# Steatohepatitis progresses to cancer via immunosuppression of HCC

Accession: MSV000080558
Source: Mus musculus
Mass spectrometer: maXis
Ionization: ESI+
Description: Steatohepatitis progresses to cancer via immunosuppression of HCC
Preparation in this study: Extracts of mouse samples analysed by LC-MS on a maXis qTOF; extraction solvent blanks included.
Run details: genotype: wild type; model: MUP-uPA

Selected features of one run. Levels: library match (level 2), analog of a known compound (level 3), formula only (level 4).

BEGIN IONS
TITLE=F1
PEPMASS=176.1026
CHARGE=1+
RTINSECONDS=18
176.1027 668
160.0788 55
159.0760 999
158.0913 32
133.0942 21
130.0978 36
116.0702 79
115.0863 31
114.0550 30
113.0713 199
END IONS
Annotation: Level 2: Citrulline | C6H13N3O3 | [M+H]+ | C(CCC(N)C(=O)O)NC(N)=O. Belongs to Organic acids and derivatives > Carboxylic acids and derivatives.
Assigned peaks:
176.1027 = C6H14N3O3+ (precursor)
159.0760 = C6H11N2O3+ (loss of NH3)
130.0978 = C5H12N3O+ (loss of CH2O2)
116.0702 = C5H10NO2+ (loss of CH4N2O)
115.0863 = C5H11N2O+ (loss of CH3NO2)
114.0550 = C5H8NO2+ (loss of CH6N2O)
113.0713 = C5H9N2O+ (loss of CH5NO2)

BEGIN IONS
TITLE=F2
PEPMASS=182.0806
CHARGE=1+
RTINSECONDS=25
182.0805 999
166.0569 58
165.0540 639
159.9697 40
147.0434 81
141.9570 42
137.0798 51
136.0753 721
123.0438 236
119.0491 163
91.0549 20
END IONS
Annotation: C9H11NO3, seen as [M+H]+. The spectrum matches Tyrosine, c1cc(O)ccc1CC(N)C(=O)O (MSI level 2). Compound class: Carboxylic acids and derivatives.
Assigned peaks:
182.0805 = C9H12NO3+ (precursor)
165.0540 = C9H9O3+ (loss of NH3)
147.0434 = C9H7O2+ (loss of H2O + NH3)
136.0753 = C8H10NO+ (loss of CH2O2)
123.0438 = C7H7O2+ (loss of C2H5NO)
119.0491 = C8H7O+ (loss of CH5NO2)
91.0549 = C7H7+ (loss of C2H5NO3)

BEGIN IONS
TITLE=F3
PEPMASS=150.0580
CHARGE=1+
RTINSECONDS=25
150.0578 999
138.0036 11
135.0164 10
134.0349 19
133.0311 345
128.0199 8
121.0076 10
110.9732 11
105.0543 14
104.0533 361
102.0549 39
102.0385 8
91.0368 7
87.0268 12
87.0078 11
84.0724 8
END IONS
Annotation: Best structure, with high confidence: Methionine, CSCCC(N)C(=O)O (C5H11NO2S, [M+H]+). Likely class: Carboxylic acids and derivatives. Estimated probability 0.91.
Assigned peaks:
150.0578 = C5H12NO2S+ (precursor)
133.0311 = C5H9O2S+ (loss of NH3)
104.0533 = C4H10NS+ (loss of CH2O2)
102.0549 = C4H8NO2+ (loss of CH4S)
Candidates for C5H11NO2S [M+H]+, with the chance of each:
Methionine, CSCCC(N)C(=O)O, p=0.91
something else, p=0.09

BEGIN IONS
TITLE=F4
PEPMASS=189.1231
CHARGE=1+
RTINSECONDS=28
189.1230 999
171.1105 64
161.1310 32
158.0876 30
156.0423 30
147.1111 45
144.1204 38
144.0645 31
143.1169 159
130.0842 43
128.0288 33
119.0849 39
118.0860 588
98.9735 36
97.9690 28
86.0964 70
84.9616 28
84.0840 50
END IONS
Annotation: Likely formula C8H16N2O3 ([M+H]+, ion C8H17N2O3+). Likely class: Carboxylic acids and derivatives. Estimated probability 0.96.
Assigned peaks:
189.1230 = C8H17N2O3+ (precursor)
144.0645 = C6H10NO3+ (loss of C2H7N)
143.1169 = C7H15N2O+ (loss of CH2O2)
118.0860 = C5H12NO2+ (loss of C3H5NO)
86.0964 = C5H12N+
Candidates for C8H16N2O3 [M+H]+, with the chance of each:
2-(3-aminopropanoylamino)-3-methylbutanoic acid, CC(C)C(NC(=O)CCN)C(=O)O, p=0.31
Ala-Val, CC(N)C(=O)NC(C(=O)O)C(C)C, p=0.05
something else, p=0.64

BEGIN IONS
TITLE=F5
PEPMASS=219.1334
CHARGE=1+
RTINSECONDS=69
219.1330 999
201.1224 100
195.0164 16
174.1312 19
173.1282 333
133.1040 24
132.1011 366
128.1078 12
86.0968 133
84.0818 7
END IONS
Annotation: Formula C9H18N2O4, ion [M+H]+. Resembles Serylleucine (C(C)(C)CC(NC(=O)C(N)CO)C(=O)O) but not peak for peak; possibly an isomer. (Organic acids and derivatives / Carboxylic acids and derivatives).
Assigned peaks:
219.1330 = C9H19N2O4+ (precursor)
201.1224 = C9H17N2O3+ (loss of H2O)
173.1282 = C8H17N2O2+ (loss of CH2O2)
132.1011 = C6H14NO2+ (loss of C3H5NO2)
86.0968 = C5H12N+

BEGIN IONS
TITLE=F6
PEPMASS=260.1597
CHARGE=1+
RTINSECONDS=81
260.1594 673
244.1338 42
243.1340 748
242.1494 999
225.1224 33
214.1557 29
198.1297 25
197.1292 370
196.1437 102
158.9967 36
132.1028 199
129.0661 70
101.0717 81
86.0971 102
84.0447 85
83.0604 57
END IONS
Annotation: Likely formula C11H21N3O4 ([M+H]+, ion C11H22N3O4+). Likely class: Carboxylic acids and derivatives. Estimated probability 0.96.
Assigned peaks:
260.1594 = C11H22N3O4+ (precursor)
243.1340 = C11H19N2O4+ (loss of NH3)
242.1494 = C11H20N3O3+ (loss of H2O)
197.1292 = C10H17N2O2+ (loss of CH5NO2)
196.1437 = C10H18N3O+ (loss of CH2O2 + H2O)
129.0661 = C5H9N2O2+
101.0717 = C4H9N2O+
86.0971 = C5H12N+
84.0447 = C4H6NO+
83.0604 = C4H7N2+
Candidates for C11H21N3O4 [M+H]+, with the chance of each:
Gln-Ile, CCC(C)C(NC(=O)C(N)CCC(N)=O)C(=O)O, p=0.10
Gln-Leu, CC(C)CC(NC(=O)C(N)CCC(N)=O)C(=O)O, p=0.06
something else, p=0.84

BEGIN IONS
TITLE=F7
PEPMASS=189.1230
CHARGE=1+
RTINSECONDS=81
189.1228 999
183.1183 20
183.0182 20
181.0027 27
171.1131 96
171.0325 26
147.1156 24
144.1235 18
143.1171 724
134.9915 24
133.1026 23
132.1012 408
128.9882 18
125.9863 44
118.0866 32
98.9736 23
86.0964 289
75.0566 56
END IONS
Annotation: Likely formula C8H16N2O3 ([M+H]+, ion C8H17N2O3+). Likely class: Carboxylic acids and derivatives. Estimated probability 0.97.
Assigned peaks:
189.1228 = C8H17N2O3+ (precursor)
171.1131 = C8H15N2O2+ (loss of H2O)
143.1171 = C7H15N2O+ (loss of CH2O2)
132.1012 = C6H14NO2+ (loss of C2H3NO)
118.0866 = C5H12NO2+ (loss of C3H5NO)
86.0964 = C5H12N+
Candidates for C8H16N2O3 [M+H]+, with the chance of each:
Gly-Ile, CCC(C)C(NC(=O)CN)C(=O)O, p=0.17
something else, p=0.83

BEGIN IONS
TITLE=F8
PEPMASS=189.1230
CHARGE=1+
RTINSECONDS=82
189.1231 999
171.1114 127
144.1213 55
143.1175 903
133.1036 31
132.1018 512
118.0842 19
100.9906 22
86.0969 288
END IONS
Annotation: Likely formula C8H16N2O3 ([M+H]+, ion C8H17N2O3+). Likely class: Carboxylic acids and derivatives. Estimated probability 1.00.
Assigned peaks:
189.1231 = C8H17N2O3+ (precursor)
143.1175 = C7H15N2O+ (loss of CH2O2)
132.1018 = C6H14NO2+ (loss of C2H3NO)
86.0969 = C5H12N+
Candidates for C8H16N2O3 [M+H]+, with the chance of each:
Gly-Ile, CCC(C)C(NC(=O)CN)C(=O)O, p=0.17
something else, p=0.83

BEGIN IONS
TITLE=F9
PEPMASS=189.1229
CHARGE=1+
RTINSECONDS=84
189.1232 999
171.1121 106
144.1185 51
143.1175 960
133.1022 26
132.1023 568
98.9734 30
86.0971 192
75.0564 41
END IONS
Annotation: Likely formula C8H16N2O3 ([M+H]+, ion C8H17N2O3+). Likely class: Carboxylic acids and derivatives. Estimated probability 1.00.
Assigned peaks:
189.1232 = C8H17N2O3+ (precursor)
171.1121 = C8H15N2O2+ (loss of H2O)
143.1175 = C7H15N2O+ (loss of CH2O2)
132.1023 = C6H14NO2+ (loss of C2H3NO)
86.0971 = C5H12N+
Candidates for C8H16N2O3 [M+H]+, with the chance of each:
Gly-Ile, CCC(C)C(NC(=O)CN)C(=O)O, p=0.17
something else, p=0.83

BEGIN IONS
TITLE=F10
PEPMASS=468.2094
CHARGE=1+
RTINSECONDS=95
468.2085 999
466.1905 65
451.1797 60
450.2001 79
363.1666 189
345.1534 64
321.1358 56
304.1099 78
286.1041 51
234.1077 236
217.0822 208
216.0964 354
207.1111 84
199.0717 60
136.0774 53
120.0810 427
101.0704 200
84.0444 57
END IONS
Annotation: Likely formula C20H29N5O8 ([M+H]+, ion C20H30N5O8+). Likely class: Polypeptides. Estimated probability 0.91.
Assigned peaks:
468.2085 = C20H30N5O8+ (precursor)
451.1797 = C20H27N4O8+ (loss of NH3)
450.2001 = C20H28N5O7+ (loss of H2O)
363.1666 = C17H23N4O5+
321.1358 = C18H17N4O2+
234.1077 = C8H16N3O5+
217.0822 = C8H13N2O5+
216.0964 = C8H14N3O4+
207.1111 = C9H13N5O+•
199.0717 = C8H11N2O4+
120.0810 = C8H10N+
101.0704 = C4H9N2O+
84.0444 = C4H6NO+
Candidates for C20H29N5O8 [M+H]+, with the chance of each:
NC(=O)CCC(NC(=O)C(CO)NC(=O)C(N)Cc1ccccc1)C(=O)NC(CO)C(=O)O (in silico), p=0.15
something else, p=0.85

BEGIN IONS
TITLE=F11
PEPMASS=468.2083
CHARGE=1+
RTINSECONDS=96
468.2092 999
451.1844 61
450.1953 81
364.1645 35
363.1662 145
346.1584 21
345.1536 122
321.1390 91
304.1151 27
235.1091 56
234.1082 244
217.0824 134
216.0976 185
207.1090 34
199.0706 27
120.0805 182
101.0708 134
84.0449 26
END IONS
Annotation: Likely formula C20H29N5O8 ([M+H]+, ion C20H30N5O8+). Likely class: Polypeptides. Estimated probability 0.91.
Assigned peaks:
468.2092 = C20H30N5O8+ (precursor)
450.1953 = C20H28N5O7+ (loss of H2O)
363.1662 = C17H23N4O5+
321.1390 = C11H21N4O7+
234.1082 = C8H16N3O5+
217.0824 = C8H13N2O5+
216.0976 = C8H14N3O4+
207.1090 = C6H15N4O4+
199.0706 = C8H11N2O4+
120.0805 = C8H10N+
101.0708 = C4H9N2O+
84.0449 = C4H6NO+
Candidates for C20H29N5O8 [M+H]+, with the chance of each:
NC(=O)CCC(NC(=O)C(CO)NC(=O)C(N)Cc1ccccc1)C(=O)NC(CO)C(=O)O (in silico), p=0.15
something else, p=0.85

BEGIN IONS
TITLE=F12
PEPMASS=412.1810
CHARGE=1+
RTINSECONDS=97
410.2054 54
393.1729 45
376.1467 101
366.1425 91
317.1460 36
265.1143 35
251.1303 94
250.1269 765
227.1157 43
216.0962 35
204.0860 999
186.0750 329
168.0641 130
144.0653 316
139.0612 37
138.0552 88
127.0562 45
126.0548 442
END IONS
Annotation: Likely formula C16H29NO11 ([M+H]+, ion C16H30NO11+). Likely class: Organooxygen compounds. Estimated probability 0.96.
Assigned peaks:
250.1269 = C10H20NO6+
204.0860 = C8H14NO5+
186.0750 = C8H12NO4+
144.0653 = C6H10NO3+
138.0552 = C7H8NO2+
126.0548 = C6H8NO2+
Candidates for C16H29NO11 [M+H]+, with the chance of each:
CCOC1OC(CO)C(O)C(OC2OC(CO)C(O)C(O)C2O)C1NC(C)=O (in silico), p=0.16
CCOC1OC(CO)C(O)C(OC2OC(CO)C(O)C(O)C2NC(C)=O)C1O, p=0.03
something else, p=0.81

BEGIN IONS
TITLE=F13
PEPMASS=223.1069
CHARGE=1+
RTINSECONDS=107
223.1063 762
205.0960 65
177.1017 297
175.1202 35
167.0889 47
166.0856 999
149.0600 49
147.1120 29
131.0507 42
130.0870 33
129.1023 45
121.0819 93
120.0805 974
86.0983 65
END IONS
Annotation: [M+H]+ of Glycyl-L-phenylalanine (C11H14N2O3); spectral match. NCC(=O)NC(Cc1ccccc1)C(=O)O. Belongs to Organic acids and derivatives / Carboxylic acids and derivatives.
Assigned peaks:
223.1063 = C11H15N2O3+ (precursor)
205.0960 = C11H13N2O2+ (loss of H2O)
177.1017 = C10H13N2O+ (loss of CH2O2)
166.0856 = C9H12NO2+ (loss of C2H3NO)
149.0600 = C9H9O2+ (loss of C2H6N2O)
120.0805 = C8H10N+ phenylalanine immonium

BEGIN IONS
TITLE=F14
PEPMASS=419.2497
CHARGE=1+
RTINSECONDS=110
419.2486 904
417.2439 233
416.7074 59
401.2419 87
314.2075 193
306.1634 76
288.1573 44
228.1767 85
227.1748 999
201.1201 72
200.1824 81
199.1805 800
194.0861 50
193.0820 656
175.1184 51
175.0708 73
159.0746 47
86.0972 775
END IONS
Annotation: Likely formula C18H34N4O7 ([M+H]+, ion C18H35N4O7+). Likely class: Polypeptides. Estimated probability 0.98.
Assigned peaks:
419.2486 = C18H35N4O7+ (precursor)
314.2075 = C15H28N3O4+
227.1748 = C12H23N2O2+
199.1805 = C11H23N2O+
193.0820 = C6H13N2O5+
175.1184 = C6H15N4O2+
175.0708 = C6H11N2O4+
86.0972 = C5H12N+

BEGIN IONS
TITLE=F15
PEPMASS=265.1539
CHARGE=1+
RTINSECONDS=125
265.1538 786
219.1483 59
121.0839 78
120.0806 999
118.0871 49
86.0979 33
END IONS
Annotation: [M+H]+ of C14H20N2O3: Phenylalanylvaline, CC(C)C(NC(=O)C(N)Cc1ccccc1)C(=O)O, or an isomer much like it. Likely class: Carboxylic acids and derivatives. Estimated probability 0.92.
Assigned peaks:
265.1538 = C14H21N2O3+ (precursor)
219.1483 = C13H19N2O+ (loss of CH2O2)
120.0806 = C8H10N+
Candidates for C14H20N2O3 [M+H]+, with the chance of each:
Phenylalanylvaline, CC(C)C(NC(=O)C(N)Cc1ccccc1)C(=O)O, p=0.92
something else, p=0.08

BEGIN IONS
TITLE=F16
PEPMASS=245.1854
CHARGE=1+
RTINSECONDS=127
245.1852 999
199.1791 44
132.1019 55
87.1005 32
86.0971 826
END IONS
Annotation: The ion is C12H25N2O3+. Likely class: Carboxylic acids and derivatives. Estimated probability 1.00.
Assigned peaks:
245.1852 = C12H25N2O3+ (precursor)
199.1791 = C11H23N2O+ (loss of CH2O2)
132.1019 = C6H14NO2+
86.0971 = C5H12N+

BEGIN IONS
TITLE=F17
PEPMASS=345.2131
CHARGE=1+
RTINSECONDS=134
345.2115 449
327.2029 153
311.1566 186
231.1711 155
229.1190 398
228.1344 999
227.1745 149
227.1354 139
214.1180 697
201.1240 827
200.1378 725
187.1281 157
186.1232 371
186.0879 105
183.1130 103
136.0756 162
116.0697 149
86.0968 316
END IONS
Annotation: Likely formula C15H28N4O5 ([M+H]+, ion C15H29N4O5+). Estimated probability 0.94.
Assigned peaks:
345.2115 = C15H29N4O5+ (precursor)
327.2029 = C15H27N4O4+ (loss of H2O)
231.1711 = C11H23N2O3+
229.1190 = C10H17N2O4+
228.1344 = C10H18N3O3+
227.1745 = C12H23N2O2+
227.1354 = C6H19N4O5+
214.1180 = C9H16N3O3+
201.1240 = C9H17N2O3+
186.1232 = C8H16N3O2+
186.0879 = C7H12N3O3+
183.1130 = C9H15N2O2+
136.0756 = C8H10NO+
116.0697 = C5H10NO2+
86.0968 = C5H12N+

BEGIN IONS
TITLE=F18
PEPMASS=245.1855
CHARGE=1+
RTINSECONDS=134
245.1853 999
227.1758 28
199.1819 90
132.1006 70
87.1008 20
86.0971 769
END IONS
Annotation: [M+H]+, C12H24N2O3, CC(C)CC(N)C(=O)NC(CC(C)C)C(=O)O, Leucylleucine [level 2] No standard was run, so an isomer is possible. (Organic acids and derivatives > Carboxylic acids and derivatives).
Assigned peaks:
245.1853 = C12H25N2O3+ (precursor)
227.1758 = C12H23N2O2+ (loss of H2O)
86.0971 = C5H12N+

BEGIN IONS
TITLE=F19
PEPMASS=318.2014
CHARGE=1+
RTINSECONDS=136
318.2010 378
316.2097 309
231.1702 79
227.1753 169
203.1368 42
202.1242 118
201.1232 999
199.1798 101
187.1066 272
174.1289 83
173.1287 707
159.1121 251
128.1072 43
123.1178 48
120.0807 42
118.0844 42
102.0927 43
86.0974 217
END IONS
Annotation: Likely formula C14H27N3O5 ([M+H]+, ion C14H28N3O5+). Likely class: Carboxylic acids and derivatives. Estimated probability 0.98.
Assigned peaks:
318.2010 = C14H28N3O5+ (precursor)
231.1702 = C11H23N2O3+ (loss of C3H5NO2)
227.1753 = C12H23N2O2+ (loss of C2H5NO3)
201.1232 = C9H17N2O3+
199.1798 = C11H23N2O+
187.1066 = C8H15N2O3+
173.1287 = C8H17N2O2+
159.1121 = C7H15N2O2+
128.1072 = C7H14NO+
120.0807 = C8H10N+

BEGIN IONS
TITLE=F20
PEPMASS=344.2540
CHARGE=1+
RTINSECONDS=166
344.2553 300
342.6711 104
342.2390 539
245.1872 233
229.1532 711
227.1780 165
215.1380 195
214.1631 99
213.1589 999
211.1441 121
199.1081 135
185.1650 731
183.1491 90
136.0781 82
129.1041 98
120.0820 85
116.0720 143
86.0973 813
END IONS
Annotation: Likely formula C17H33N3O4 ([M+H]+, ion C17H34N3O4+). Estimated probability 0.96.
Assigned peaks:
344.2553 = C17H34N3O4+ (precursor)
245.1872 = C15H23N3+•
229.1532 = C11H21N2O3+
215.1380 = C10H19N2O3+
213.1589 = C11H21N2O2+
211.1441 = C11H19N2O2+
199.1081 = C9H15N2O3+
185.1650 = C10H21N2O+
183.1491 = C10H19N2O+

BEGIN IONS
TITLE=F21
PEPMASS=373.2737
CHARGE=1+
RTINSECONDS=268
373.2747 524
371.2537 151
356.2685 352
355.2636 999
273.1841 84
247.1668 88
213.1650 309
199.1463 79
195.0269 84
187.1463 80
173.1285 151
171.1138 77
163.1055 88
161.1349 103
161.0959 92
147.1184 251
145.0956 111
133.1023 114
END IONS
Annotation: The ion is C24H37O3+. Likely class: Steroids and steroid derivatives. Estimated probability 0.99.
Assigned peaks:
373.2747 = C24H37O3+ (precursor)
355.2636 = C24H35O2+ (loss of H2O)
273.1841 = C18H25O2+
161.0959 = C11H13O+

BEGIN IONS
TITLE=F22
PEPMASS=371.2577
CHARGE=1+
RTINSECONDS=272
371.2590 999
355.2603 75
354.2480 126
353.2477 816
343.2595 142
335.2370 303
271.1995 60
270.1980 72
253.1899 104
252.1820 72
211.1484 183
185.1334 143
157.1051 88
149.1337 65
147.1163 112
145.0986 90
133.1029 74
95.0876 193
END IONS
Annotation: The ion is C24H35O3+. Estimated probability 1.00.
Assigned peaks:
371.2590 = C24H35O3+ (precursor)
353.2477 = C24H33O2+ (loss of H2O)
335.2370 = C24H31O+ (loss of 2 H2O)
211.1484 = C16H19+
147.1163 = C11H15+

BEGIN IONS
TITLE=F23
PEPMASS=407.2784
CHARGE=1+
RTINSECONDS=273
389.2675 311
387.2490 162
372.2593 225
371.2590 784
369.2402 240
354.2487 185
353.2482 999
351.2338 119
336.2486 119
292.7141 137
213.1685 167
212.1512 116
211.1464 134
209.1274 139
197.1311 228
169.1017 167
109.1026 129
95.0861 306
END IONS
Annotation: The ion is C24H39O5+. Likely class: Steroids and steroid derivatives. Estimated probability 0.99.
Assigned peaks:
389.2675 = C24H37O4+ (loss of H2O)
371.2590 = C24H35O3+ (loss of 2 H2O)
353.2482 = C24H33O2+ (loss of 3 H2O)
197.1311 = C15H17+
169.1017 = C13H13+
95.0861 = C7H11+

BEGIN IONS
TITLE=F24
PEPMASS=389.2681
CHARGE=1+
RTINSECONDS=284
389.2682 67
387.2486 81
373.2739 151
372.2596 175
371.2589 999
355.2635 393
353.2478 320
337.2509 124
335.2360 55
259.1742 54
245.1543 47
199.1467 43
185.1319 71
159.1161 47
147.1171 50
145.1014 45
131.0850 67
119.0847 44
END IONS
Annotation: The ion is C24H37O4+. Likely class: Steroids and steroid derivatives. Estimated probability 1.00.
Assigned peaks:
389.2682 = C24H37O4+ (precursor)
371.2589 = C24H35O3+ (loss of H2O)
353.2478 = C24H33O2+ (loss of 2 H2O)
335.2360 = C24H31O+ (loss of 3 H2O)
245.1543 = C16H21O2+
199.1467 = C15H19+
185.1319 = C14H17+
159.1161 = C12H15+
147.1171 = C11H15+
145.1014 = C11H13+
131.0850 = C10H11+
119.0847 = C9H11+

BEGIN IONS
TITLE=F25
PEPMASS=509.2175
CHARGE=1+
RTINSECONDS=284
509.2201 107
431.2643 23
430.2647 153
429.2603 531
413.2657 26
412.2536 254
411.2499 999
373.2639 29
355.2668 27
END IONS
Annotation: Likely formula C24H38O8S ([M+Na]+, ion C24H38NaO8S+). Likely class: Steroids and steroid derivatives. Estimated probability 0.98.
Assigned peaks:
509.2201 = C24H38NaO8S+ (precursor)
429.2603 = C24H38NaO5+ (loss of SO3)
411.2499 = C24H36NaO4+ (loss of H2O4S)
Candidates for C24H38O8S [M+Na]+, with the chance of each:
CC(CCC(=O)O)C1CCC2C3C(O)CC4CC(OS(=O)(=O)O)CCC4(C)C3CC(=O)C12C (in silico), p=0.13
CC(CCC(=O)O)C1CCC2C3C(OS(=O)(=O)O)CC4CC(=O)CCC4(C)C3CC(O)C12C, p=0.13
CC(CCC(=O)O)C1CCC2C3C(=O)CC4CC(O)CCC4(C)C3CC(OS(=O)(=O)O)C12C (in silico), p=0.03
something else, p=0.71

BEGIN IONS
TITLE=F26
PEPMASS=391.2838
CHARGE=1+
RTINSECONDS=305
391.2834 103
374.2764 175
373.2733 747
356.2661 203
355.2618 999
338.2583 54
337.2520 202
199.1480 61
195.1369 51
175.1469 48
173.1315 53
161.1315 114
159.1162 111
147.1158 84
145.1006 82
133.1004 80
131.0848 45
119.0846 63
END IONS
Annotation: The ion is C24H39O4+. Likely class: Steroids and steroid derivatives. Estimated probability 1.00.
Assigned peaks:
391.2834 = C24H39O4+ (precursor)
373.2733 = C24H37O3+ (loss of H2O)
355.2618 = C24H35O2+ (loss of 2 H2O)
337.2520 = C24H33O+ (loss of 3 H2O)
199.1480 = C15H19+
195.1369 = C12H19O2+
175.1469 = C13H19+
173.1315 = C13H17+
161.1315 = C12H17+
159.1162 = C12H15+
147.1158 = C11H15+
145.1006 = C11H13+
133.1004 = C10H13+
131.0848 = C10H11+
119.0846 = C9H11+

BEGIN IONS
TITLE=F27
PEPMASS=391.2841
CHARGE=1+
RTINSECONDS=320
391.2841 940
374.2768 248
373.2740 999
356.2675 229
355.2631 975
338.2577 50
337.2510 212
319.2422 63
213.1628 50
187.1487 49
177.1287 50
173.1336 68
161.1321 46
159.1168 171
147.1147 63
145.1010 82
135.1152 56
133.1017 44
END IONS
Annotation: The ion is C24H39O4+. Likely class: Steroids and steroid derivatives. Estimated probability 1.00.
Assigned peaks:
391.2841 = C24H39O4+ (precursor)
373.2740 = C24H37O3+ (loss of H2O)
355.2631 = C24H35O2+ (loss of 2 H2O)
337.2510 = C24H33O+ (loss of 3 H2O)
319.2422 = C24H31+ (loss of H8O4)
213.1628 = C16H21+
187.1487 = C14H19+
161.1321 = C12H17+
159.1168 = C12H15+
145.1010 = C11H13+
133.1017 = C10H13+

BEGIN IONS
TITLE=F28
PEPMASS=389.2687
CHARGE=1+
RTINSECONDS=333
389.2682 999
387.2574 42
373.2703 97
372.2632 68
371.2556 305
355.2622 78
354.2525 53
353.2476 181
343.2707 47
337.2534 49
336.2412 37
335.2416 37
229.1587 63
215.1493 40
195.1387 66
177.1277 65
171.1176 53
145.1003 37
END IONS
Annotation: The ion is C24H37O4+. Estimated probability 0.98.
Assigned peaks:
389.2682 = C24H37O4+ (precursor)
372.2632 = C24H36O3+•
371.2556 = C24H35O3+ (loss of H2O)
353.2476 = C24H33O2+ (loss of 2 H2O)
229.1587 = C16H21O+
195.1387 = C12H19O2+
177.1277 = C12H17O+
145.1003 = C11H13+
Candidates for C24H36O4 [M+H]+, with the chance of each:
3,12-Diketocholanic acid, CC(CCC(=O)O)C1CCC2C3CCC4CC(=O)CCC4(C)C3CC(=O)C12C, p=0.33
3beta-Hydroxy-11-oxo-5beta-chol-8-en-24-oic Acid, CC(CCC(=O)O)C1CCC2C3=C(C(=O)CC21C)C1(C)CCC(O)CC1CC3, p=0.07
3alpha-Hydroxy-15-oxo-5beta-chol-8-en-24-oic Acid, CC(CCC(=O)O)C1CC(=O)C2C3=C(CCC21C)C1(C)CCC(O)CC1CC3, p=0.05
3,11-Dioxo-5beta-cholan-24-oic Acid, CC(CCC(=O)O)C1CCC2C3CCC4CC(=O)CCC4(C)C3C(=O)CC12C, p=0.04
3beta-Hydroxy-7-oxochol-5-en-24-oic Acid, CC(CCC(=O)O)C1CCC2C3C(=O)C=C4CC(O)CCC4(C)C3CCC12C, p=0.04
something else, p=0.47

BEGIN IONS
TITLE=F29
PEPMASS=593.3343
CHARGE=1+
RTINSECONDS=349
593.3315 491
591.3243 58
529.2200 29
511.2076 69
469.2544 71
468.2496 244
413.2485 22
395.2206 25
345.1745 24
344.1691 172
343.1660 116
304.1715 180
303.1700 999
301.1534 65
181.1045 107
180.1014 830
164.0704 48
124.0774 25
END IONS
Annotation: Likely formula C33H44N4O6 ([M+H]+, ion C33H45N4O6+). Likely class: Tetrapyrroles and derivatives. Estimated probability 0.98.
Assigned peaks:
468.2496 = C26H34N3O5+
344.1691 = C14H24N4O6+•
343.1660 = C19H23N2O4+
303.1700 = C17H23N2O3+
301.1534 = C17H21N2O3+
180.1014 = C10H14NO2+
164.0704 = C9H10NO2+
Candidates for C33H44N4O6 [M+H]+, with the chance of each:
Urobilinogen, CCC1=C(C)C(Cc2[nH]c(Cc3[nH]c(CC4NC(=O)C(C)=C4CC)c(C)c3CCC(=O)O)c(CCC(=O)O)c2C)NC1=O, p=0.47
CCC1=C(C)C(Cc2[nH]c(Cc3[nH]c(CC4NC(=O)C(CC)=C4C)c(C)c3CCC(=O)O)c(CCC(=O)O)c2C)NC1=O, p=0.14
something else, p=0.39
